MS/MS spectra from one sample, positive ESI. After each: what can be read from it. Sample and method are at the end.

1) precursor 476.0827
78.034(10) / 96.044(6) / 105.033(12) [C7H5O+] / 106.028(100) / 123.044(5) [C7H7O2+] / 124.039(63) / 133.028(64) [C8H5O2+] / 179.034(4) [C9H7O4+] / 270.060(6) [C11H12NO7+] / 298.056(4) [C12H12NO8+ (loss of C9H6O4)] / 316.066(7) / 455.405(4)
Annotation: Precursor ion composition C21H18NO12+; no structure assigned. RT = 3.5 min

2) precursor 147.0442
55.054(3) / 55.934(3) / 64.927(32) / 65.038(17) [C5H5+ (loss of C4H2O2)] / 69.934(7) / 70.942(3) / 79.054(4) / 91.054(100) [C7H7+ (loss of C2O2)] / 95.049(3) / 105.070(2) / 105.954(8) / 119.049(29) [C8H7O+ (loss of CO)] / 123.964(5) / 147.044(3) [C9H7O2+ (precursor)]
Annotation: Ion formula C9H7O2+; adduct and structure open. RT = 4.0 min

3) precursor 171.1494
53.939(54) / 55.054(42) [C4H7+ (loss of C5H12N2O)] / 57.070(5) [C4H9+ (loss of C5H10N2O)] / 70.942(14) / 72.044(100) [C3H6NO+ (loss of C6H13N)] / 72.081(8) [C4H10N+ (loss of C5H9NO)] / 78.997(11) / 83.085(16) [C6H11+ (loss of C3H8N2O)] / 88.952(13) / 89.071(18) [C3H9N2O+ (loss of C6H10)] / 96.081(5) [C6H10N+ (loss of C3H9NO)] / 97.007(10) / 100.112(34) [C6H14N+ (loss of C3H5NO)] / 113.107(20) [C6H13N2+ (loss of C3H6O)]
Annotation: C9H19N2O+; most likely C9H18N2O as [M+H]+. No structure assigned. RT = 2.8 min.
Ranked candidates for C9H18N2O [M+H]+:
- 3-Cyclohexyl-1,1-dimethylurea, CN(C)C(=O)NC1CCCCC1: 0.36
- other: 0.64

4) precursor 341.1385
105.070(15) [C8H9+] / 133.028(37) [C8H5O2+] / 133.065(25) [C9H9O+] / 135.044(27) [C8H7O2+] / 137.060(29) [C8H9O2+] / 147.046(3) / 153.055(9) [C8H9O3+ (loss of C12H12O2)] / 163.075(100) [C10H11O2+ (loss of C10H10O3)] / 165.055(40) [C9H9O3+ (loss of C11H12O2)] / 177.055(17) [C10H9O3+ (loss of C10H12O2)] / 221.141(3)
Annotation: Ion formula C20H21O5+; adduct and structure open. RT = 2.9 min

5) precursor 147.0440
65.039(16) [C5H5+ (loss of C4H2O2)] / 91.055(100) [C7H7+ (loss of C2O2)] / 119.050(28) [C8H7O+ (loss of CO)]
Annotation: Ion formula C9H7O2+; adduct and structure open. RT = 3.1 min

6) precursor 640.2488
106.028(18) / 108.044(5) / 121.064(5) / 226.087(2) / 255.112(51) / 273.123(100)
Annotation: Unassigned. RT = 4.3 min

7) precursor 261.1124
91.054(23) [C7H7+ (loss of C8H10O4)] / 105.070(29) [C8H9+ (loss of C7H8O4)] / 117.070(23) [C9H9+ (loss of C6H8O4)] / 119.085(31) [C9H11+ (loss of C6H6O4)] / 130.078(20) [C10H10+•] / 131.085(39) [C10H11+ (loss of C5H6O4)] / 145.065(11) [C10H9O+ (loss of C5H8O3)] / 145.101(48) [C11H13+ (loss of C4H4O4)] / 155.086(20) [C12H11+ (loss of C3H6O4)] / 159.081(12) [C11H11O+ (loss of C4H6O3)] / 173.096(100) [C12H13O+ (loss of C3H4O3)] / 175.076(46) [C11H11O2+ (loss of C4H6O2)] / 201.091(21) [C13H13O2+ (loss of C2H4O2)] / 215.107(11) [C14H15O2+ (loss of CH2O2)]
Annotation: C15H17O4+; most likely C15H16O4 as [M+H]+. No structure assigned. RT = 4.2 min

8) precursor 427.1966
69.033(15) / 85.028(54) [C4H5O2+] / 107.049(16) [C7H7O+] / 131.085(19) [C10H11+] / 157.101(15) [C12H13+] / 159.080(16) [C11H11O+] / 173.133(30) [C13H17+] / 183.117(53) [C14H15+] / 187.112(22) [C13H15O+] / 201.127(55) [C14H17O+] / 211.112(28) [C15H15O+] / 229.123(100) [C15H17O2+ (loss of C6H14O7)] / 247.133(88) [C15H19O3+ (loss of C6H12O6)] / 265.144(33) [C15H21O4+ (loss of C6H10O5)]
Annotation: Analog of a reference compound (CC1=C2CC(O)(C(C)(C)O)C(OC3OC(CO)C(O)C(O)C3O)CC(C)C2CC1=O); mass difference -4.0313, -H4. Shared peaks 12, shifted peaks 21. Likely C21H30O9, observed as [M+H]+. The scaffold is a hypothesis. RT = 4.5 min

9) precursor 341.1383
105.070(14) [C8H9+] / 133.028(28) [C8H5O2+] / 133.065(16) [C9H9O+] / 135.044(24) [C8H7O2+] / 136.108(3) / 137.060(26) [C8H9O2+] / 151.075(4) [C9H11O2+ (loss of C11H10O3)] / 153.054(7) [C8H9O3+ (loss of C12H12O2)] / 163.075(100) [C10H11O2+ (loss of C10H10O3)] / 165.055(42) [C9H9O3+ (loss of C11H12O2)] / 176.938(3) / 177.055(14) [C10H9O3+ (loss of C10H12O2)] / 188.082(3) / 201.090(3)
Annotation: Ion formula C20H21O5+; adduct and structure open. RT = 1.9 min

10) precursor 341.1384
105.069(13) [C8H9+] / 133.028(32) [C8H5O2+] / 133.064(18) [C9H9O+] / 135.044(29) [C8H7O2+] / 137.060(25) [C8H9O2+] / 147.043(5) [C9H7O2+ (loss of C11H14O3)] / 151.075(6) [C9H11O2+ (loss of C11H10O3)] / 153.055(10) [C8H9O3+ (loss of C12H12O2)] / 163.075(100) [C10H11O2+ (loss of C10H10O3)] / 165.055(48) [C9H9O3+ (loss of C11H12O2)] / 177.055(15) [C10H9O3+ (loss of C10H12O2)] / 205.919(3) / 220.269(3) / 242.948(3)
Annotation: Ion formula C20H21O5+; adduct and structure open. RT = 2.4 min

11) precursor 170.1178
55.018(11) [C3H3O+ (loss of C6H13NO)] / 55.054(100) [C4H7+ (loss of C5H9NO2)] / 55.935(17) / 57.070(18) [C4H9+ (loss of C5H7NO2)] / 67.055(13) [C5H7+ (loss of C4H9NO2)] / 69.934(19) / 79.055(40) [C6H7+ (loss of C3H9NO2)] / 81.070(12) [C6H9+ (loss of C3H7NO2)] / 83.086(18) [C6H11+ (loss of C3H5NO2)] / 87.945(9) / 93.058(11) [C6H7N+•] / 97.102(8) [C7H13+ (loss of C2H3NO2)] / 105.956(12) / 107.086(9) [C8H11+ (loss of CH5NO2)]
Annotation: C9H16NO2+; most likely C9H15NO2 as [M+H]+. No structure assigned. RT = 4.2 min

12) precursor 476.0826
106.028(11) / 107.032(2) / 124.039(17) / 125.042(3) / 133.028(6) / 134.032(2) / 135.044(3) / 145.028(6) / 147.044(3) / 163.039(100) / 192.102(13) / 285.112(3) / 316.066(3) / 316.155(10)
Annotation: No annotation. RT = 2.8 min

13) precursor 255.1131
78.034(17) [C5H4N+ (loss of C10H11NO2)] / 79.041(4) / 96.044(15) [C5H6NO+ (loss of C10H9NO)] / 106.029(100) [C6H4NO+ (loss of C9H11NO)] / 108.044(4) / 121.065(26) [C8H9O+ (loss of C7H6N2O)] / 134.048(4)
Annotation: Ion formula C15H15N2O2+; adduct and structure open. RT = 4.2 min

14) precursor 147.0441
64.927(12) / 65.038(15) [C5H5+ (loss of C4H2O2)] / 69.934(4) / 91.054(100) [C7H7+ (loss of C2O2)] / 105.955(3) / 119.049(26) [C8H7O+ (loss of CO)]
Annotation: Ion formula C9H7O2+; adduct and structure open. RT = 3.6 min

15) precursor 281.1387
105.070(11) [C8H9+ (loss of C7H12O5)] / 125.059(12) [C7H9O2+ (loss of C8H12O3)] / 129.070(19) [C10H9+ (loss of C5H12O5)] / 131.085(15) [C10H11+ (loss of C5H10O5)] / 142.078(27) [C11H10+•] / 143.086(21) [C11H11+ (loss of C4H10O5)] / 156.093(13) [C12H12+•] / 157.101(100) [C12H13+ (loss of C3H8O5)] / 161.096(14) [C11H13O+ (loss of C4H8O4)] / 171.117(41) [C13H15+ (loss of C2H6O5)] / 175.112(24) [C12H15O+ (loss of C3H6O4)] / 185.096(17) [C13H13O+ (loss of C2H8O4)] / 199.112(50) [C14H15O+ (loss of CH6O4)] / 203.107(20) [C13H15O2+ (loss of C2H6O3)]
Annotation: Ion formula C15H21O5+; adduct and structure open. Class: Prenol lipids. RT = 3.8 min

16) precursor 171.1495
53.939(43) / 55.054(42) [C4H7+ (loss of C5H12N2O)] / 70.942(13) / 71.950(6) / 72.045(100) [C3H6NO+ (loss of C6H13N)] / 72.081(8) [C4H10N+ (loss of C5H9NO)] / 73.028(5) / 78.997(9) / 83.086(15) [C6H11+ (loss of C3H8N2O)] / 88.953(12) / 89.071(21) [C3H9N2O+ (loss of C6H10)] / 97.008(10) / 100.113(31) [C6H14N+ (loss of C3H5NO)] / 113.108(15) [C6H13N2+ (loss of C3H6O)]
Annotation: C9H19N2O+; most likely C9H18N2O as [M+H]+. No structure assigned. RT = 2.7 min.
Ranked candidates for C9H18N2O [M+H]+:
- 3-Cyclohexyl-1,1-dimethylurea, CN(C)C(=O)NC1CCCCC1: 0.36
- other: 0.64

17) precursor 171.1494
53.939(42) / 55.054(38) [C4H7+ (loss of C5H12N2O)] / 70.942(15) / 71.949(5) / 72.044(100) [C3H6NO+ (loss of C6H13N)] / 72.081(5) [C4H10N+ (loss of C5H9NO)] / 78.997(7) / 82.933(7) / 83.085(15) [C6H11+ (loss of C3H8N2O)] / 88.952(12) / 89.071(17) [C3H9N2O+ (loss of C6H10)] / 100.112(14) [C6H14N+ (loss of C3H5NO)] / 113.107(11) [C6H13N2+ (loss of C3H6O)] / 118.955(5)
Annotation: C9H19N2O+; most likely C9H18N2O as [M+H]+. No structure assigned. RT = 1.9 min.
Ranked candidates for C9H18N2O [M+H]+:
- 3-Cyclohexyl-1,1-dimethylurea, CN(C)C(=O)NC1CCCCC1: 0.32
- other: 0.68

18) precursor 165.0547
65.038(6) [C5H5+ (loss of C4H4O3)] / 91.054(100) [C7H7+ (loss of C2H2O3)] / 95.049(7) [C6H7O+ (loss of C3H2O2)] / 119.049(99) [C8H7O+ (loss of CH2O2)] / 123.044(2) / 147.044(23) [C9H7O2+ (loss of H2O)]
Annotation: Ion formula C9H9O3+; adduct and structure open. Class: Cinnamic acids and derivatives. RT = 2.2 min

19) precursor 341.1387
98.065(3) / 101.984(3) / 105.070(13) [C8H9+] / 133.028(33) [C8H5O2+] / 133.065(19) [C9H9O+] / 135.044(30) [C8H7O2+] / 137.060(25) [C8H9O2+] / 147.044(4) / 151.075(6) [C9H11O2+ (loss of C11H10O3)] / 153.054(8) [C8H9O3+ (loss of C12H12O2)] / 163.075(100) [C10H11O2+ (loss of C10H10O3)] / 165.055(41) [C9H9O3+ (loss of C11H12O2)] / 177.055(19) [C10H9O3+ (loss of C10H12O2)]
Annotation: Ion formula C20H21O5+; adduct and structure open. RT = 2.0 min

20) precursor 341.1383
105.070(17) [C8H9+] / 133.028(36) [C8H5O2+] / 133.065(15) [C9H9O+] / 135.044(27) [C8H7O2+] / 137.060(22) [C8H9O2+] / 153.055(10) [C8H9O3+ (loss of C12H12O2)] / 159.081(3) / 163.076(100) [C10H11O2+ (loss of C10H10O3)] / 165.055(39) [C9H9O3+ (loss of C11H12O2)] / 177.055(20) [C10H9O3+ (loss of C10H12O2)] / 216.979(3) / 337.838(3)
Annotation: Ion formula C20H21O5+; adduct and structure open. RT = 2.8 min

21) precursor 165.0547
65.038(6) [C5H5+ (loss of C4H4O3)] / 91.054(100) [C7H7+ (loss of C2H2O3)] / 95.049(6) [C6H7O+ (loss of C3H2O2)] / 119.049(93) [C8H7O+ (loss of CH2O2)] / 147.044(26) [C9H7O2+ (loss of H2O)]
Annotation: Ion formula C9H9O3+; adduct and structure open. Class: Cinnamic acids and derivatives. RT = 3.1 min

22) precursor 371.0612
69.033(21) [C4H5O+] / 83.013(12) [C4H3O2+] / 101.023(12) [C4H5O3+] / 101.060(26) [C5H9O2+] / 111.044(29) [C6H7O2+] / 123.044(75) [C7H7O2+] / 129.055(17) [C6H9O3+] / 133.028(35) [C8H5O2+] / 135.044(42) [C8H7O2+] / 151.039(27) [C8H7O3+] / 161.023(65) [C9H5O3+] / 177.018(11) [C9H5O4+ (loss of C6H10O7)] / 179.034(100) [C9H7O4+ (loss of C6H8O7)] / 189.055(18) [C11H9O3+ (loss of C4H6O8)]
Annotation: Ion formula C15H15O11+; adduct and structure open. RT = 2.5 min

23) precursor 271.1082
78.034(13) [C5H4N+ (loss of C10H11NO3)] / 79.041(8) / 94.897(4) / 96.044(12) [C5H6NO+ (loss of C10H9NO2)] / 106.028(100) [C6H4NO+ (loss of C9H11NO2)] / 108.045(5) [C6H6NO+ (loss of C9H9NO2)] / 121.064(16) [C8H9O+ (loss of C7H6N2O2)] / 124.039(9) [C6H6NO2+ (loss of C9H9NO)] / 135.044(12) [C8H7O2+ (loss of C7H8N2O)]
Annotation: C15H15N2O3+; most likely C15H14N2O3 as [M+H]+. No structure assigned. RT = 3.0 min.
Ranked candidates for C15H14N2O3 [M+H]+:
- N-[2-(4-methoxyphenyl)-2-oxoethyl]pyridine-3-carboxamide, COc1ccc(C(=O)CNC(=O)c2cccnc2)cc1: 0.12
- N-[2-(3-methoxyphenyl)-2-oxoethyl]pyridine-3-carboxamide, COc1cccc(C(=O)CNC(=O)c2cccnc2)c1: 0.05
- other: 0.83

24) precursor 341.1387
76.061(2) / 104.946(2) / 105.070(11) [C8H9+] / 128.081(3) / 133.028(32) [C8H5O2+] / 133.065(21) [C9H9O+] / 135.044(28) [C8H7O2+] / 137.060(28) [C8H9O2+] / 151.075(5) [C9H11O2+ (loss of C11H10O3)] / 153.055(10) [C8H9O3+ (loss of C12H12O2)] / 163.075(100) [C10H11O2+ (loss of C10H10O3)] / 165.055(37) [C9H9O3+ (loss of C11H12O2)] / 177.055(20) [C10H9O3+ (loss of C10H12O2)]
Annotation: Ion formula C20H21O5+; adduct and structure open. RT = 1.7 min

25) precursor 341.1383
105.070(12) [C8H9+] / 133.028(25) [C8H5O2+] / 133.065(18) [C9H9O+] / 135.044(32) [C8H7O2+] / 137.060(30) [C8H9O2+] / 151.075(4) / 153.055(9) [C8H9O3+ (loss of C12H12O2)] / 163.075(100) [C10H11O2+ (loss of C10H10O3)] / 165.055(40) [C9H9O3+ (loss of C11H12O2)] / 177.055(16) [C10H9O3+ (loss of C10H12O2)]
Annotation: Ion formula C20H21O5+; adduct and structure open. RT = 2.6 min

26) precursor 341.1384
105.070(13) [C8H9+] / 131.003(3) / 133.028(32) [C8H5O2+] / 133.065(20) [C9H9O+] / 135.044(21) [C8H7O2+] / 137.060(23) [C8H9O2+] / 151.075(4) [C9H11O2+ (loss of C11H10O3)] / 153.054(8) [C8H9O3+ (loss of C12H12O2)] / 163.075(100) [C10H11O2+ (loss of C10H10O3)] / 165.055(40) [C9H9O3+ (loss of C11H12O2)] / 170.904(4) / 177.055(19) [C10H9O3+ (loss of C10H12O2)] / 195.082(4)
Annotation: Ion formula C20H21O5+; adduct and structure open. RT = 3.0 min

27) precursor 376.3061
67.054(22) [C5H7+] / 79.054(15) [C6H7+] / 81.070(24) [C6H9+] / 93.070(11) [C7H9+] / 95.085(19) [C7H11+] / 107.085(10) [C8H11+] / 109.101(15) [C8H13+] / 121.101(8) [C9H13+] / 161.132(10) [C12H17+] / 182.154(8) [C11H20NO+ (loss of C9H22O4)] / 196.170(12) [C12H22NO+ (loss of C8H20O4)] / 214.180(100) [C12H24NO2+ (loss of C8H18O3)] / 232.191(15) [C12H26NO3+ (loss of C8H16O2)] / 322.274(14) [C20H36NO2+ (loss of 3 H2O)]
Annotation: Best ion formula, uncertain: C20H42NO5+. RT = 4.2 min

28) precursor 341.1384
85.956(5) / 86.097(6) / 105.070(18) [C8H9+] / 133.028(34) [C8H5O2+] / 133.065(30) [C9H9O+] / 135.044(32) [C8H7O2+] / 137.060(29) [C8H9O2+] / 153.055(9) [C8H9O3+ (loss of C12H12O2)] / 159.118(5) / 163.075(100) [C10H11O2+ (loss of C10H10O3)] / 165.055(46) [C9H9O3+ (loss of C11H12O2)] / 177.055(16) [C10H9O3+ (loss of C10H12O2)] / 201.164(21)
Annotation: Ion formula C20H21O5+; adduct and structure open. RT = 4.1 min

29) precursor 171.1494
53.939(56) / 55.054(49) [C4H7+ (loss of C5H12N2O)] / 70.942(10) / 72.044(100) [C3H6NO+ (loss of C6H13N)] / 72.081(14) [C4H10N+ (loss of C5H9NO)] / 73.028(4) / 78.997(18) / 83.085(18) [C6H11+ (loss of C3H8N2O)] / 88.952(14) / 89.071(22) [C3H9N2O+ (loss of C6H10)] / 96.080(7) [C6H10N+ (loss of C3H9NO)] / 97.008(14) / 100.112(38) [C6H14N+ (loss of C3H5NO)] / 113.107(30) [C6H13N2+ (loss of C3H6O)]
Annotation: C9H19N2O+; most likely C9H18N2O as [M+H]+. No structure assigned. RT = 3.6 min.
Ranked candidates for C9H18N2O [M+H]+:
- 3-Cyclohexyl-1,1-dimethylurea, CN(C)C(=O)NC1CCCCC1: 0.36
- other: 0.64

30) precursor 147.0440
65.039(16) [C5H5+ (loss of C4H2O2)] / 91.055(100) [C7H7+ (loss of C2O2)] / 119.050(28) [C8H7O+ (loss of CO)]
Annotation: Ion formula C9H7O2+; adduct and structure open. RT = 2.2 min

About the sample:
Organism: Piper
Instrument: Orbitrap ID-X
Preparation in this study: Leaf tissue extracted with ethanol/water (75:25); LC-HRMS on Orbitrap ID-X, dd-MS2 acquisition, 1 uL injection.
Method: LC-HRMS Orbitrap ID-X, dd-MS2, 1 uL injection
Material: leaf
Extract: ethanol/water 75:25
Title: Piper Plants LC-HRMS Screening
